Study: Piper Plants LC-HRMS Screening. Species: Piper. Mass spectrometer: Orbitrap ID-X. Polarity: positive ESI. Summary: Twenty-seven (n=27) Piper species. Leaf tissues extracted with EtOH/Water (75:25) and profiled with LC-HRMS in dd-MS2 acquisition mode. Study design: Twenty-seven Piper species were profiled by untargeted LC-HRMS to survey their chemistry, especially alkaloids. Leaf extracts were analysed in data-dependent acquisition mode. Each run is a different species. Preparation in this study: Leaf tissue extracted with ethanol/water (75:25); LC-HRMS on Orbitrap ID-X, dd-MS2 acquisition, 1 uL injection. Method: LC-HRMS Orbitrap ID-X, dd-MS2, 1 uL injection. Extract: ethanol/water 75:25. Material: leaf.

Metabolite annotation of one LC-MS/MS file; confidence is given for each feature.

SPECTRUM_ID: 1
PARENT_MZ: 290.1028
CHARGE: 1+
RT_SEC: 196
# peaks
x:205.0496 | y:164 | ion:C11H9O4+ (C4H7NO lost)
x:190.0266 | y:56
x:137.0597 | y:962 | ion:C8H9O2+ (C7H7NO3 lost)
x:137.0233 | y:1000 | ion:C7H5O3+ (C8H11NO2 lost)
x:119.0491 | y:83 | ion:C8H7O+ (C7H9NO4 lost)
x:112.0756 | y:42 | ion:C6H10NO+ (C9H6O4 lost)
x:91.0541 | y:88 | ion:C7H7+ (C8H9NO5 lost)
x:70.0650 | y:44 | ion:C4H8N+
Ion formula C15H16NO5+; adduct and structure open.

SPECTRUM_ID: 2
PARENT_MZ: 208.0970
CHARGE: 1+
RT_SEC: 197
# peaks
x:173.1132 | y:48
x:149.0603 | y:66 | ion:C9H9O2+ (C2H5NO lost)
x:137.0596 | y:891 | ion:C8H9O2+ (C3H5NO lost)
x:123.9205 | y:48
x:123.1608 | y:57
x:123.0440 | y:80 | ion:C7H7O2+ (C4H7NO lost)
x:119.0490 | y:363 | ion:C8H7O+ (C3H7NO2 lost)
x:91.0540 | y:1000 | ion:C7H7+ (C4H7NO3 lost)
x:72.0442 | y:182 | ion:C3H6NO+ (C8H8O2 lost)
x:55.9343 | y:50
Ion formula C11H14NO3+; adduct and structure open. Likely class: Phenols.

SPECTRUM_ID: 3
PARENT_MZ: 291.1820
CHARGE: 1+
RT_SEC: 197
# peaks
x:218.1189 | y:59
x:217.1352 | y:42
x:147.0448 | y:1000 | ion:C9H7O2+ (C6H16N4 lost)
x:128.1189 | y:281 | ion:C6H14N3+ (C9H9NO2 lost)
x:119.0497 | y:45 | ion:C8H7O+ (C7H16N4O lost)
x:114.1031 | y:87 | ion:C5H12N3+ (C10H11NO2 lost)
x:72.0810 | y:164 | ion:C4H10N+
C15H23N4O2+; most likely C15H22N4O2 as [M+H]+. No structure assigned. Likely class: Cinnamic acids and derivatives.
Structure candidates for C15H22N4O2 [M+H]+, most likely first: CNC(=N)NCCCCNC(=O)C=Cc1ccc(O)cc1 (in silico) 0.16 | N=C(N)NCCCCCNC(=O)C=Cc1ccc(O)cc1 (in silico) 0.03 | something else 0.81

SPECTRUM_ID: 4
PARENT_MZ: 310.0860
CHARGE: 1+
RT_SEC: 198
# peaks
x:236.0376 | y:42 | ion:C11H10NO3S+ (C2H6N2O lost)
x:208.0429 | y:265 | ion:C10H10NO2S+ (C3H6N2O2 lost)
x:207.0590 | y:66 | ion:C10H11N2OS+ (C3H5NO3 lost)
x:206.0273 | y:432 | ion:C10H8NO2S+ (C3H8N2O2 lost)
x:192.0478 | y:92 | ion:C10H10NOS+ (C3H6N2O3 lost)
x:190.0323 | y:133 | ion:C10H8NOS+ (C3H8N2O3 lost)
x:178.0323 | y:1000 | ion:C9H8NOS+ (C4H8N2O3 lost)
x:162.0371 | y:76 | ion:C9H8NS+ (C4H8N2O4 lost)
x:149.0053 | y:92 | ion:C8H5OS+ (C5H11N3O3 lost)
C13H16N3O4S+; most likely C13H15N3O4S as [M+H]+. No structure assigned. Likely class: Carboxylic acids and derivatives.
Structure candidates for C13H15N3O4S [M+H]+, most likely first: NC(Cc1cc(O)c2c(c1)SCC=N2)C(=O)NCC(=O)O (in silico) 0.12 | CNC(=O)C1=Nc2c(O)cc(CC(N)C(=O)O)cc2SC1 (in silico) 0.05 | something else 0.83

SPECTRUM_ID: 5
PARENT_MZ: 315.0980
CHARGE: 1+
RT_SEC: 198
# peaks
x:300.1190 | y:587
x:299.1115 | y:323
x:298.0714 | y:1000 | ion:C16H12NO5+ (NH3 lost)
x:270.0765 | y:228 | ion:C15H12NO4+ (CH3NO lost)
x:269.0928 | y:64 | ion:C15H13N2O3+ (CH2O2 lost)
x:252.0658 | y:96 | ion:C15H10NO3+ (CH5NO2 lost)
x:242.0815 | y:131 | ion:C14H12NO3+ (C2H3NO2 lost)
x:224.0713 | y:101 | ion:C14H10NO2+ (C2H5NO3 lost)
x:180.0295 | y:85 | ion:C8H6NO4+ (C8H9NO lost)
x:178.0139 | y:131
x:162.0187 | y:813
x:152.0789 | y:189
x:151.0755 | y:221 | ion:C9H11O2+ (C7H4N2O3 lost)
x:150.0187 | y:459 | ion:C7H4NO3+ (C9H11NO2 lost)
x:137.0598 | y:762 | ion:C8H9O2+ (C8H6N2O3 lost)
x:120.0570 | y:106 | ion:C8H8O+•
x:119.0492 | y:767 | ion:C8H7O+ (C8H8N2O4 lost)
x:91.0542 | y:828 | ion:C7H7+
Ion formula C16H15N2O5+; adduct and structure open.

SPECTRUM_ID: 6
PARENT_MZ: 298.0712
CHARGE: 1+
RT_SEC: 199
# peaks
x:270.0767 | y:194 | ion:C15H12NO4+ (CO lost)
x:253.0700 | y:54
x:252.0878 | y:68
x:252.0616 | y:54
x:242.0808 | y:60 | ion:C14H12NO3+ (C2O2 lost)
x:225.0485 | y:43
x:224.0712 | y:96 | ion:C14H10NO2+ (C2H2O3 lost)
x:168.0823 | y:46
x:164.0339 | y:161 | ion:C8H6NO3+ (C8H6O2 lost)
x:162.0186 | y:697
x:151.0259 | y:54
x:150.0503 | y:57
x:150.0186 | y:199 | ion:C7H4NO3+ (C9H8O2 lost)
x:149.0459 | y:66
x:148.0390 | y:73 | ion:C8H6NO2+ (C8H6O3 lost)
x:137.0596 | y:422
x:119.0490 | y:419 | ion:C8H7O+ (C8H5NO4 lost)
x:91.0540 | y:1000 | ion:C7H7+
Ion formula C16H12NO5+; adduct and structure open.

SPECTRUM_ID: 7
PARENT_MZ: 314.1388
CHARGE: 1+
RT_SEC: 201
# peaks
x:314.1390 | y:1000 | ion:C18H20NO4+ (precursor)
x:299.1156 | y:921 | ion:C17H17NO4+•
x:298.1080 | y:440 | ion:C17H16NO4+ (CH4 lost)
x:165.0913 | y:102 | ion:C10H13O2+ (C8H7NO2 lost)
x:162.0552 | y:39 | ion:C9H8NO2+ (C9H12O2 lost)
x:152.0708 | y:124 | ion:C8H10NO2+ (C10H10O2 lost)
x:151.0755 | y:460 | ion:C9H11O2+ (C9H9NO2 lost)
x:137.0598 | y:55 | ion:C8H9O2+ (C10H11NO2 lost)
C18H20NO4+; most likely C18H19NO4 as [M+H]+. No structure assigned.

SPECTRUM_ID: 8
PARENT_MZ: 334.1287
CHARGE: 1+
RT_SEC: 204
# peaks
x:271.0603 | y:254 | ion:C15H11O5+ (C2H9NO lost)
x:243.0653 | y:57 | ion:C14H11O4+ (C3H9NO2 lost)
x:229.0498 | y:1000 | ion:C13H9O4+ (C4H11NO2 lost)
x:225.0548 | y:270 | ion:C14H9O3+ (C3H11NO3 lost)
x:219.0659 | y:50 | ion:C12H11O4+ (C5H9NO2 lost)
x:211.0403 | y:53
x:197.0596 | y:43 | ion:C13H9O2+ (C4H11NO4 lost)
x:183.0442 | y:95 | ion:C12H7O2+ (C5H13NO4 lost)
x:173.0596 | y:57 | ion:C11H9O2+ (C6H11NO4 lost)
Ion formula C17H20NO6+; adduct and structure open.

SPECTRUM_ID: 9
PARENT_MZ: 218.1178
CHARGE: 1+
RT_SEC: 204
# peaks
x:218.1178 | y:1000 | ion:C13H16NO2+ (precursor)
x:203.0938 | y:40 | ion:C12H13NO2+•
x:202.0861 | y:213 | ion:C12H12NO2+ (CH4 lost)
x:200.1069 | y:55 | ion:C13H14NO+ (H2O lost)
x:186.0917 | y:68 | ion:C12H12NO+ (CH4O lost)
x:185.0833 | y:42 | ion:C12H11NO+•
x:177.0785 | y:109 | ion:C10H11NO2+•
x:173.0597 | y:43 | ion:C11H9O2+ (C2H7N lost)
x:172.1124 | y:79 | ion:C12H14N+ (CH2O2 lost)
x:163.0629 | y:98 | ion:C9H9NO2+•
x:162.0543 | y:80 | ion:C9H8NO2+ (C4H8 lost)
x:155.0852 | y:102 | ion:C12H11+ (CH5NO2 lost)
x:137.0595 | y:108 | ion:C8H9O2+ (C5H7N lost)
x:135.0437 | y:36 | ion:C8H7O2+ (C5H9N lost)
x:128.9504 | y:67
x:114.9715 | y:37
x:91.0537 | y:81 | ion:C7H7+ (C6H9NO2 lost)
x:55.9341 | y:70
Ion formula C13H16NO2+; adduct and structure open.

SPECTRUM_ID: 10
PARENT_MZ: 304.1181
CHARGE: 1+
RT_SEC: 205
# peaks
x:151.0390 | y:98 | ion:C8H7O3+ (C8H11NO2 lost)
x:137.0598 | y:1000 | ion:C8H9O2+ (C8H9NO3 lost)
x:133.0285 | y:155 | ion:C8H5O2+ (C8H13NO3 lost)
x:123.0440 | y:349 | ion:C7H7O2+ (C9H11NO3 lost)
x:119.0492 | y:51 | ion:C8H7O+ (C8H11NO4 lost)
x:98.9751 | y:66
x:91.0540 | y:87 | ion:C7H7+
Ion formula C16H18NO5+; adduct and structure open.

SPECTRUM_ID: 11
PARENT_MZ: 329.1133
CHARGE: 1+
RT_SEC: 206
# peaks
x:265.0608 | y:1000 | ion:C15H9N2O3+ (C2H8O2 lost)
x:265.0283 | y:46
x:256.0843 | y:771 | ion:C14H12N2O3+•
x:256.0560 | y:62
x:255.0764 | y:119 | ion:C14H11N2O3+ (C3H6O2 lost)
x:237.0663 | y:102 | ion:C14H9N2O2+ (C3H8O3 lost)
x:208.8831 | y:49
x:166.0498 | y:92 | ion:C8H8NO3+ (C9H9NO2 lost)
x:164.0341 | y:220 | ion:C8H6NO3+ (C9H11NO2 lost)
Formula only (level 4): C17H16N2O5, [M+H]+.

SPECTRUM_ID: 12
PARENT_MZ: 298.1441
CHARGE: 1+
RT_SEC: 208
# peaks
x:192.1019 | y:341 | ion:C11H14NO2+ (C7H6O lost)
x:191.0942 | y:1000 | ion:C11H13NO2+•
x:177.0785 | y:52
x:176.0707 | y:52 | ion:C10H10NO2+ (C8H10O lost)
x:174.0914 | y:47 | ion:C11H12NO+ (C7H8O2 lost)
x:146.0360 | y:53
x:121.0646 | y:79 | ion:C8H9O+ (C10H11NO2 lost)
x:107.0489 | y:359 | ion:C7H7O+ (C11H13NO2 lost)
x:58.0649 | y:131 | ion:C3H8N+
C18H20NO3+; most likely C18H20NO3 as [M]+. No structure assigned.
Structure candidates for C18H20NO3 [M]+, most likely first: C[N+]1(C)C=Cc2cc(O)c(O)cc2C1Cc1ccc(O)cc1 0.50 | something else 0.50

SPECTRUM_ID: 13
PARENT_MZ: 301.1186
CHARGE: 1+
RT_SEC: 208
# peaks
x:284.0922 | y:191 | ion:C16H14NO4+ (NH3 lost)
x:266.0831 | y:53
x:256.0974 | y:755 | ion:C15H14NO3+ (CH3NO lost)
x:241.0751 | y:56
x:239.0943 | y:132 | ion:C15H13NO2+•
x:238.0867 | y:155 | ion:C15H12NO2+ (CH5NO2 lost)
x:228.1026 | y:370 | ion:C14H14NO2+ (C2H3NO2 lost)
x:227.0582 | y:128 | ion:C13H9NO3+•
x:210.0917 | y:155 | ion:C14H12NO+ (C2H5NO3 lost)
x:178.0501 | y:58 | ion:C9H8NO3+ (C7H9NO lost)
x:164.0342 | y:89 | ion:C8H6NO3+ (C8H11NO lost)
x:149.0473 | y:144 | ion:C8H7NO2+•
x:148.0393 | y:1000 | ion:C8H6NO2+ (C8H11NO2 lost)
x:137.0597 | y:227 | ion:C8H9O2+ (C8H8N2O2 lost)
x:123.0436 | y:64 | ion:C7H7O2+ (C9H10N2O2 lost)
x:121.0645 | y:52 | ion:C8H9O+ (C8H8N2O3 lost)
x:120.0444 | y:76 | ion:C7H6NO+ (C9H11NO3 lost)
x:91.0542 | y:54 | ion:C7H7+
Ion formula C16H17N2O4+; adduct and structure open.

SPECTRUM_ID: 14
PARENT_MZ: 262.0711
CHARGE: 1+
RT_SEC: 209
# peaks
x:216.0658 | y:784 | ion:C12H10NO3+ (CH2O2 lost)
x:202.0507 | y:108
x:198.0549 | y:518 | ion:C12H8NO2+ (CH2O2 + H2O lost)
x:188.0707 | y:1000 | ion:C11H10NO2+ (C2H2O3 lost)
x:175.0631 | y:145 | ion:C10H9NO2+•
x:174.0553 | y:122 | ion:C10H8NO2+ (C3H4O3 lost)
x:170.0602 | y:814 | ion:C11H8NO+ (C2H4O4 lost)
x:162.0551 | y:283 | ion:C9H8NO2+ (C4H4O3 lost)
x:160.0754 | y:163 | ion:C10H10NO+ (C3H2O4 lost)
x:150.0550 | y:195 | ion:C8H8NO2+ (C5H4O3 lost)
x:149.0471 | y:437 | ion:C8H7NO2+•
x:148.0386 | y:55 | ion:C8H6NO2+ (C5H6O3 lost)
x:142.0651 | y:245 | ion:C10H8N+ (C3H4O5 lost)
x:132.0807 | y:71 | ion:C9H10N+ (C4H2O5 lost)
x:132.0444 | y:134 | ion:C8H6NO+ (C5H6O4 lost)
x:115.0539 | y:65 | ion:C9H7+ (C4H5NO5 lost)
x:85.0282 | y:202 | ion:C4H5O2+ (C9H7NO3 lost)
x:55.0177 | y:133 | ion:C3H3O+
C13H12NO5+; most likely C13H11NO5 as [M+H]+. No structure assigned.

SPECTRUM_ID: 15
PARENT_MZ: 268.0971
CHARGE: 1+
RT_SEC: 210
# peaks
x:207.0881 | y:259
x:163.0980 | y:42
x:146.0600 | y:355 | ion:C9H8NO+ (C7H6O2 lost)
x:136.0871 | y:173
x:136.0757 | y:209 | ion:C8H10NO+ (C8H4O2 lost)
x:136.0506 | y:229
x:123.0440 | y:437 | ion:C7H7O2+ (C9H7NO lost)
x:120.0807 | y:1000 | ion:C8H10N+ (C8H4O3 lost)
x:120.0556 | y:274
x:119.0492 | y:102 | ion:C8H7O+ (C8H7NO2 lost)
x:118.0650 | y:705 | ion:C8H8N+ (C8H6O3 lost)
x:110.0712 | y:936
x:103.0541 | y:756 | ion:C8H7+ (C8H7NO3 lost)
x:95.0602 | y:43
x:95.0489 | y:41 | ion:C6H7O+ (C10H7NO2 lost)
x:91.0541 | y:433 | ion:C7H7+ (C9H7NO3 lost)
x:83.0602 | y:49
Ion formula C16H14NO3+; adduct and structure open.

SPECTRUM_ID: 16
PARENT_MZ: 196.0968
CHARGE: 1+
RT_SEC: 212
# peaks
x:153.0546 | y:802 | ion:C8H9O3+ (C2H5N lost)
x:151.0389 | y:180 | ion:C8H7O3+ (C2H7N lost)
x:135.0440 | y:524 | ion:C8H7O2+ (C2H7NO lost)
x:133.0647 | y:317 | ion:C9H9O+ (CH5NO2 lost)
x:132.0443 | y:389 | ion:C8H6NO+ (C2H8O2 lost)
x:130.9817 | y:176
x:125.0232 | y:435 | ion:C6H5O3+ (C4H9N lost)
x:123.0439 | y:929 | ion:C7H7O2+ (C3H7NO lost)
x:122.0599 | y:238 | ion:C7H8NO+ (C3H6O2 lost)
x:107.0489 | y:1000 | ion:C7H7O+ (C3H7NO2 lost)
x:105.0697 | y:469 | ion:C8H9+ (C2H5NO3 lost)
x:104.0493 | y:229 | ion:C7H6N+ (C3H8O3 lost)
x:97.0283 | y:169 | ion:C5H5O2+ (C5H9NO lost)
x:95.0489 | y:268 | ion:C6H7O+ (C4H7NO2 lost)
x:83.0489 | y:474 | ion:C5H7O+ (C5H7NO2 lost)
x:79.0540 | y:344 | ion:C6H7+ (C4H7NO3 lost)
x:72.9369 | y:193
x:55.0541 | y:169 | ion:C4H7+ (C6H7NO3 lost)
Ion formula C10H14NO3+; adduct and structure open.

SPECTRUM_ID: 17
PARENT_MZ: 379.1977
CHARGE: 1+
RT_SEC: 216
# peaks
x:292.1190 | y:80
x:203.1505 | y:140 | ion:C8H19N4O2+ (C10H8O3 lost)
x:177.0548 | y:1000 | ion:C10H9O3+
x:145.0283 | y:124 | ion:C9H5O2+
x:70.0648 | y:46 | ion:C4H8N+
C18H27N4O5+; most likely C18H26N4O5 as [M+H]+. No structure assigned.

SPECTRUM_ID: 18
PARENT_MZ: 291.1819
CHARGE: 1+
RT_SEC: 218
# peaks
x:218.1178 | y:107 | ion:C13H16NO2+ (C2H7N3 lost)
x:217.1340 | y:63 | ion:C13H17N2O+ (C2H6N2O lost)
x:147.0439 | y:1000 | ion:C9H7O2+ (C6H16N4 lost)
x:129.1020 | y:45 | ion:C6H13N2O+ (C9H10N2O lost)
x:128.1179 | y:186 | ion:C6H14N3+ (C9H9NO2 lost)
x:114.1023 | y:72 | ion:C5H12N3+ (C10H11NO2 lost)
x:72.0805 | y:114 | ion:C4H10N+
C15H23N4O2+; most likely C15H22N4O2 as [M+H]+. No structure assigned.
Structure candidates for C15H22N4O2 [M+H]+, most likely first: CNC(=N)NCCCCNC(=O)C=Cc1ccc(O)cc1 (in silico) 0.16 | N=C(N)NCCCCCNC(=O)C=Cc1ccc(O)cc1 (in silico) 0.03 | something else 0.81

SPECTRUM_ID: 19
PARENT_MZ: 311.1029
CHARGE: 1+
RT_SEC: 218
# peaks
x:311.1036 | y:492 | ion:C17H15N2O4+ (precursor)
x:162.0550 | y:1000 | ion:C9H8NO2+ (C8H7NO2 lost)
x:150.0550 | y:228 | ion:C8H8NO2+ (C9H7NO2 lost)
x:134.0599 | y:119 | ion:C8H8NO+ (C9H7NO3 lost)
x:132.0444 | y:56 | ion:C8H6NO+ (C9H9NO3 lost)
C17H15N2O4+; most likely C17H14N2O4 as [M+H]+. No structure assigned.

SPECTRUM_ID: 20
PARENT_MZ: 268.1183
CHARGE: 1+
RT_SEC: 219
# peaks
x:84.0806 | y:251 | ion:C5H10N+ (C8H8O5 lost)
x:74.0235 | y:1000 | ion:C2H4NO2+ (C11H14O3 lost)
x:70.0649 | y:129 | ion:C4H8N+ (C9H10O5 lost)
x:67.0540 | y:47 | ion:C5H7+
Ion formula C13H18NO5+; adduct and structure open.

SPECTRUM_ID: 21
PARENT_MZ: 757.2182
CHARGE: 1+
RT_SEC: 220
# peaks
x:449.1078 | y:1000 | ion:C21H21O11+
x:431.0975 | y:721 | ion:C21H19O10+
x:413.0866 | y:329 | ion:C21H17O9+
x:395.0761 | y:88 | ion:C21H15O8+
x:383.0757 | y:147 | ion:C20H15O8+
x:353.0651 | y:118 | ion:C19H13O7+
x:329.0655 | y:469 | ion:C17H13O7+
x:311.0547 | y:64 | ion:C17H11O6+
x:299.0554 | y:80 | ion:C16H11O6+
x:287.0554 | y:44 | ion:C15H11O6+
Ion formula C33H41O20+; adduct and structure open.

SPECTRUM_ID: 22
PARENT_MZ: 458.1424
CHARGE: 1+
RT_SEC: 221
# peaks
x:458.1427 | y:371 | ion:C21H25NNaO9+ (precursor)
x:395.4068 | y:40
x:368.1033 | y:127
x:304.8301 | y:40
x:296.0901 | y:1000 | ion:C15H15NNaO4+ (C6H10O5 lost)
x:295.0814 | y:198 | ion:C14H15O7+ (C7H10NNaO2 lost)
x:185.0425 | y:80 | ion:C6H10NaO5+
C21H25NNaO9+; most likely C21H25NO9 as [M+Na]+. No structure assigned.
Structure candidates for C21H25NO9 [M+Na]+, most likely first: O=C(NCCc1ccc(O)cc1)c1cc(O)ccc1OC1OC(CO)C(O)C(O)C1O (in silico) 0.15 | something else 0.85

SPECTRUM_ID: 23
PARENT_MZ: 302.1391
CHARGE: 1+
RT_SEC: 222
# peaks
x:253.0866 | y:70
x:225.0913 | y:48 | ion:C15H13O2+ (C2H7NO2 lost)
x:191.0703 | y:56 | ion:C11H11O3+ (C6H9NO lost)
x:159.0442 | y:171 | ion:C10H7O2+ (C7H13NO2 lost)
x:153.0549 | y:73 | ion:C8H9O3+ (C9H11NO lost)
x:147.0445 | y:46 | ion:C9H7O2+ (C8H13NO2 lost)
x:145.0650 | y:80 | ion:C10H9O+ (C7H11NO3 lost)
x:131.0493 | y:75 | ion:C9H7O+ (C8H13NO3 lost)
x:121.0647 | y:65 | ion:C8H9O+ (C9H11NO3 lost)
x:107.0491 | y:1000 | ion:C7H7O+ (C10H13NO3 lost)
x:70.0650 | y:164
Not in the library, but it fragments like Coclaurine (COc1cc2c(cc1O)C(Cc1ccc(O)cc1)NCC2) offset by +15.9949 = +O. Ion C17H20NO4+, neutral C17H19NO4. Reads as an extra oxygen (hydroxylated or oxidized form). Treat the relationship as a lead only.

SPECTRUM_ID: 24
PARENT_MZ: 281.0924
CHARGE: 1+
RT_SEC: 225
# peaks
x:281.0932 | y:155 | ion:C16H13N2O3+ (precursor)
x:263.0813 | y:115 | ion:C16H11N2O2+ (H2O lost)
x:253.0617 | y:278
x:252.0655 | y:502 | ion:C15H10NO3+ (CH3N lost)
x:239.0821 | y:116 | ion:C14H11N2O2+ (C2H2O lost)
x:236.0723 | y:132
x:224.0711 | y:1000 | ion:C14H10NO2+ (C2H3NO lost)
x:212.0709 | y:998 | ion:C13H10NO2+ (C3H3NO lost)
x:208.0757 | y:120 | ion:C14H10NO+ (C2H3NO2 lost)
x:196.0759 | y:374 | ion:C13H10NO+ (C3H3NO2 lost)
x:186.0550 | y:123 | ion:C11H8NO2+ (C5H5NO lost)
x:184.0759 | y:348 | ion:C12H10NO+ (C4H3NO2 lost)
x:168.0807 | y:96 | ion:C12H10N+ (C4H3NO3 lost)
x:158.0599 | y:117 | ion:C10H8NO+ (C6H5NO2 lost)
x:156.0805 | y:210 | ion:C11H10N+ (C5H3NO3 lost)
x:132.0441 | y:434 | ion:C8H6NO+ (C8H7NO2 lost)
x:129.0699 | y:131 | ion:C10H9+ (C6H4N2O3 lost)
x:120.0443 | y:132 | ion:C7H6NO+ (C9H7NO2 lost)
Level 4: C16H12N2O3 | [M+H]+.

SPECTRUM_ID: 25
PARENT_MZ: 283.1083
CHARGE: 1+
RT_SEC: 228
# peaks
x:283.1082 | y:144 | ion:C16H15N2O3+ (precursor)
x:255.0766 | y:92 | ion:C14H11N2O3+ (C2H4 lost)
x:241.0975 | y:201 | ion:C14H13N2O2+ (C2H2O lost)
x:237.0661 | y:142 | ion:C14H9N2O2+ (C2H6O lost)
x:227.0817 | y:103 | ion:C13H11N2O2+ (C3H4O lost)
x:224.0947 | y:154 | ion:C14H12N2O+•
x:220.0760 | y:102 | ion:C15H10NO+ (CH5NO2 lost)
x:212.0945 | y:166 | ion:C13H12N2O+•
x:211.0868 | y:1000 | ion:C13H11N2O+ (C3H4O2 lost)
x:198.0788 | y:365 | ion:C12H10N2O+•
x:185.0711 | y:218 | ion:C11H9N2O+ (C5H6O2 lost)
x:161.0710 | y:439 | ion:C9H9N2O+ (C7H6O2 lost)
x:149.0470 | y:85
x:148.0392 | y:98 | ion:C8H6NO2+ (C8H9NO lost)
x:147.0552 | y:121 | ion:C8H7N2O+ (C8H8O2 lost)
x:134.0600 | y:254 | ion:C8H8NO+ (C8H7NO2 lost)
x:123.0440 | y:274 | ion:C7H7O2+ (C9H8N2O lost)
x:119.0604 | y:139 | ion:C7H7N2+ (C9H8O3 lost)
C16H15N2O3+; most likely C16H14N2O3 as [M+H]+. No structure assigned.

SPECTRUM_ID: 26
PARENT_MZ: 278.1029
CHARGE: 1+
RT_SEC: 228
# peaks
x:232.0974 | y:87 | ion:C13H14NO3+ (CH2O2 lost)
x:232.0611 | y:157 | ion:C12H10NO4+ (C2H6O lost)
x:214.0503 | y:127 | ion:C12H8NO3+ (C2H8O2 lost)
x:204.0657 | y:52 | ion:C11H10NO3+ (C3H6O2 lost)
x:186.0553 | y:78 | ion:C11H8NO2+ (C3H8O3 lost)
x:176.0343 | y:1000 | ion:C9H6NO3+ (C5H10O2 lost)
x:151.0753 | y:96 | ion:C9H11O2+ (C5H5NO3 lost)
x:150.0549 | y:291 | ion:C8H8NO2+ (C6H8O3 lost)
x:132.0442 | y:260 | ion:C8H6NO+ (C6H10O4 lost)
x:101.0230 | y:343 | ion:C4H5O3+ (C10H11NO2 lost)
x:73.0281 | y:189 | ion:C3H5O2+
C14H16NO5+; most likely C14H15NO5 as [M+H]+. No structure assigned.
Structure candidates for C14H15NO5 [M+H]+, most likely first: ethyl 4-oxo-4-(3-oxo-4H-1,4-benzoxazin-6-yl)butanoate, CCOC(=O)CCC(=O)c1ccc2c(c1)NC(=O)CO2 0.15 | 4-(4-ethyl-3-oxo-1,4-benzoxazin-6-yl)-4-oxobutanoic acid, CCN1C(=O)COc2ccc(C(=O)CCC(=O)O)cc21 0.03 | CCn1c(=O)oc2cc(C(=O)CCC(=O)O)cc(C)c21 0.03 | something else 0.79

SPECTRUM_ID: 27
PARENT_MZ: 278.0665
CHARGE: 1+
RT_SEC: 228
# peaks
x:232.0971 | y:59
x:232.0609 | y:179 | ion:C12H10NO4+ (CH2O2 lost)
x:214.0502 | y:147 | ion:C12H8NO3+ (CH2O2 + H2O lost)
x:204.0656 | y:62 | ion:C11H10NO3+ (C2H2O3 lost)
x:186.0550 | y:103 | ion:C11H8NO2+ (C2H4O4 lost)
x:176.0343 | y:1000 | ion:C9H6NO3+ (C4H6O3 lost)
x:162.0549 | y:44 | ion:C9H8NO2+ (C4H4O4 lost)
x:151.0754 | y:67
x:150.0549 | y:292 | ion:C8H8NO2+ (C5H4O4 lost)
x:132.0442 | y:278 | ion:C8H6NO+ (C5H6O5 lost)
x:101.0231 | y:329 | ion:C4H5O3+ (C9H7NO3 lost)
x:73.0281 | y:171 | ion:C3H5O2+
C13H12NO6+; most likely C13H11NO6 as [M+H]+. No structure assigned.

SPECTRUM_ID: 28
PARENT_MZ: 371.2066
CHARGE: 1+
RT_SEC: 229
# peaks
x:209.1540 | y:418 | ion:C13H21O2+ (C6H10O5 lost)
x:191.1432 | y:1000 | ion:C13H19O+ (C6H12O6 lost)
x:173.1329 | y:232 | ion:C13H17+ (C6H14O7 lost)
x:153.0914 | y:101 | ion:C9H13O2+
x:149.0967 | y:110 | ion:C10H13O+
x:135.0804 | y:161 | ion:C9H11O+
x:135.0439 | y:198 | ion:C8H7O2+
x:133.1011 | y:72 | ion:C10H13+
x:133.0859 | y:97 | ion:C6H13O3+
x:129.0547 | y:98 | ion:C6H9O3+
x:125.0960 | y:332 | ion:C8H13O+
x:121.1011 | y:108 | ion:C9H13+
x:111.0441 | y:143 | ion:C6H7O2+
x:107.0856 | y:80 | ion:C8H11+
x:101.0595 | y:183 | ion:C5H9O2+
x:89.0595 | y:485 | ion:C4H9O2+
x:83.0490 | y:94 | ion:C5H7O+
x:69.0334 | y:106 | ion:C4H5O+
Ion formula C19H31O7+; adduct and structure open.

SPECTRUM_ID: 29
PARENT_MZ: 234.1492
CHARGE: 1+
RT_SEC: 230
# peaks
x:188.0707 | y:167
x:175.0756 | y:976 | ion:C11H11O2+ (C3H9N lost)
x:170.0601 | y:222
x:164.0706 | y:1000 | ion:C9H10NO2+ (C5H10 lost)
x:162.0675 | y:233 | ion:C10H10O2+•
x:161.0598 | y:998 | ion:C10H9O2+ (C4H11N lost)
x:157.0649 | y:315 | ion:C11H9O+ (C3H11NO lost)
x:149.0598 | y:641 | ion:C9H9O2+ (C5H11N lost)
x:148.0519 | y:209 | ion:C9H8O2+•
x:147.0440 | y:301 | ion:C9H7O2+ (C5H13N lost)
x:143.0491 | y:218
x:142.0652 | y:247
x:131.0490 | y:288 | ion:C9H7O+ (C5H13NO lost)
x:129.0698 | y:410 | ion:C10H9+ (C4H11NO2 lost)
x:123.0440 | y:328 | ion:C7H7O2+ (C7H13N lost)
x:115.0541 | y:175 | ion:C9H7+ (C5H13NO2 lost)
x:69.0697 | y:482 | ion:C5H9+ (C9H11NO2 lost)
x:55.0541 | y:240 | ion:C4H7+ (C10H13NO2 lost)
Ion formula C14H20NO2+; adduct and structure open.
